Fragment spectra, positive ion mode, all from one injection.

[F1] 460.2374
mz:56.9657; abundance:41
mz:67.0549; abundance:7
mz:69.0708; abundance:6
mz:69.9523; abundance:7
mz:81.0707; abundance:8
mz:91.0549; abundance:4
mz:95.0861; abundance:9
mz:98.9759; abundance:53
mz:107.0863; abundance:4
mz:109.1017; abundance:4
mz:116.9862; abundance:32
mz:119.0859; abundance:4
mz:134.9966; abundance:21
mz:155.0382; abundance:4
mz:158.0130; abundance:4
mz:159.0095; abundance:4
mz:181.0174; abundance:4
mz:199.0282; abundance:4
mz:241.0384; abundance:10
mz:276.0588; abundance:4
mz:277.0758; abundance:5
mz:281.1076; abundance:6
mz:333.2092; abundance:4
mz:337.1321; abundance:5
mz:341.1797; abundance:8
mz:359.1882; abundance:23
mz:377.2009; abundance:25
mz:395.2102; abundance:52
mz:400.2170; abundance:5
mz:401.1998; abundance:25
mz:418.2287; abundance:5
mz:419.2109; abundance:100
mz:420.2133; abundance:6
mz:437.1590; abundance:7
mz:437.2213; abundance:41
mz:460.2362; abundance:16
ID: No confident match or formula. CE 27.5.

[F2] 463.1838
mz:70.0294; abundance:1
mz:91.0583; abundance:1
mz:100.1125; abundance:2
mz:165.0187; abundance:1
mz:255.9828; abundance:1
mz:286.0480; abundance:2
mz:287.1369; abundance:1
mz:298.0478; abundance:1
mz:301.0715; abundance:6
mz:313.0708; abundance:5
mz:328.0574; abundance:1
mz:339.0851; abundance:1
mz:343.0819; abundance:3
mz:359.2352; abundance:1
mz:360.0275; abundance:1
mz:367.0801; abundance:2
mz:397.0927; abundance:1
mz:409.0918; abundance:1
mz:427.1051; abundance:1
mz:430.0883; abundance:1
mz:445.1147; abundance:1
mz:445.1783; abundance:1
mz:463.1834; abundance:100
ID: Unassigned. CE 27.5.

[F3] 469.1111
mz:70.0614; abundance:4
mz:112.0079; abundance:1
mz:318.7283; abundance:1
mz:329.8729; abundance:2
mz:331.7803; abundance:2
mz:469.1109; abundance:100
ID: Unassigned. CE 27.5.

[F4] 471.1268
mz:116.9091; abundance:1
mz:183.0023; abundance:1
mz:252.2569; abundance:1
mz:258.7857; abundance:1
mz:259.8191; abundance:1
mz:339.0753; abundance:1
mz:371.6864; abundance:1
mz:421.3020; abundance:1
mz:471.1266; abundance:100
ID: No annotation. CE 27.5.

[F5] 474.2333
mz:67.0549; abundance:6; assignment:C5H7+
mz:69.0341; abundance:5; assignment:C4H5O+
mz:71.0498; abundance:6; assignment:C4H7O+
mz:79.0550; abundance:5; assignment:C6H7+
mz:81.0341; abundance:5; assignment:C5H5O+
mz:81.0705; abundance:6; assignment:C6H9+
mz:85.0290; abundance:8; assignment:C4H5O2+
mz:87.0080; abundance:4; assignment:C3H3O3+
mz:91.0549; abundance:6; assignment:C7H7+
mz:93.0704; abundance:5; assignment:C7H9+
mz:95.0496; abundance:6; assignment:C6H7O+
mz:95.0861; abundance:7; assignment:C7H11+
mz:97.0290; abundance:3
mz:105.0184; abundance:3
mz:105.0705; abundance:5; assignment:C8H9+
mz:107.0860; abundance:9; assignment:C8H11+
mz:109.0291; abundance:3
mz:109.0652; abundance:100; assignment:C7H9O+
mz:109.1016; abundance:25; assignment:C8H13+
mz:119.0856; abundance:5; assignment:C9H11+
mz:121.1015; abundance:4; assignment:C9H13+
mz:123.0808; abundance:11; assignment:C8H11O+
mz:127.0391; abundance:5; assignment:C6H7O3+
mz:131.0857; abundance:12; assignment:C10H11+
mz:133.1011; abundance:15; assignment:C10H13+
mz:135.0804; abundance:39; assignment:C9H11O+
mz:145.1013; abundance:4; assignment:C11H13+
mz:149.0962; abundance:4; assignment:C10H13O+
mz:153.0914; abundance:4; assignment:C9H13O2+
mz:165.0908; abundance:5; assignment:C10H13O2+
mz:173.1329; abundance:19; assignment:C13H17+
mz:191.1430; abundance:88; assignment:C13H19O+
mz:209.1536; abundance:81; assignment:C13H21O2+
ID: Ion C22H36NO10+, likely [M+NH4]+ of C22H32O10; structure open. (p = 0.99). CE 27.5.

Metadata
Source given for the study: Sagittaria trifolia
Mass spectrometer: Q Exactive
Dataset: Reference metabolome of Sagittaria trifolia, several tissues, redundant spectra removed
